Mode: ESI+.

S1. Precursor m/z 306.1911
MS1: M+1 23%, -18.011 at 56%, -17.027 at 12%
55.0551,7 C4H7+
57.0344,4
59.0500,12 C3H7O+
60.0816,91
67.0550,8 C5H7+
69.0706,12 C5H9+
71.0498,8 C4H7O+
73.0655,8 C4H9O+
74.0972,30
79.0549,4
88.1127,15
90.9772,8
93.0705,4
95.0497,7 C6H7O+
95.0861,8 C7H11+
97.0653,37 C6H9O+
99.0445,14 C5H7O2+
101.0601,25 C5H9O2+
102.1282,43
109.0651,8 C7H9O+
111.0443,4
111.0808,16 C7H11O+
113.0601,100 C6H9O2+
115.0756,7 C6H11O2+
123.0806,8 C8H11O+
169.0860,15
183.1018,4
185.0808,7
ID: Ion formula C14H28NO6+; adduct and structure open. Confidence 0.91. Retention time: 1967 s. Collision energy 30.

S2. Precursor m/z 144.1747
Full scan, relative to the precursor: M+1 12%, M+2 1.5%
53.0031,1
57.0707,3 C4H9+ loss of C5H13N
58.0660,1
60.0816,21 C3H10N+ loss of C6H12
71.0863,1
72.0815,1 C4H10N+ loss of C5H12
74.0971,1
85.1018,16 C6H13+ loss of C3H9N
86.0970,2 C5H12N+ loss of C4H10
102.1282,1 C6H16N+ loss of C3H6
144.1747,100 C9H22N+ precursor
ID: Likely formula C9H21N ([M+H]+, ion C9H22N+). Likely class: Organonitrogen compounds. Confidence 0.97. Retention time: 1964 s. Collision energy 30.

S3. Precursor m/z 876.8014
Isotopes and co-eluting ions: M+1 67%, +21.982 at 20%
69.0706,32 C5H9+
81.0706,38 C6H9+
83.0862,40 C6H11+
85.1017,21 C6H13+
95.0860,76 C7H11+
97.1016,28 C7H13+
102.1282,38
109.1016,100 C8H13+
112.9793,17
123.1174,19 C9H15+
127.0485,18
135.1167,17 C10H15+
195.9347,19
225.0294,17
249.8789,16
265.2527,29 C18H33O+
268.8405,20
313.7248,18
577.5164,66
603.5349,27 C39H71O4+
715.9144,19
731.6332,17
ID: Ion formula C55H106NO6+; adduct and structure open. Likely class: Glycerolipids. Confidence 1.00. Retention time: 1965 s. Collision energy 30.

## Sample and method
Species: Homo sapiens
Acquired on: Thermo Q Exactive Orbitrap
This injection: material: pancreatic cancer cells; extract: methanol/MTBE/water lipid extraction (upper MTBE phase); strain: MiaPaCa-2; chromatography: Reversed phase; Cadenza CD-C18 HPLC column (3.0 μm) 2.0 mm i.d. x 150 mm length (Imtakt, CD025)
Project: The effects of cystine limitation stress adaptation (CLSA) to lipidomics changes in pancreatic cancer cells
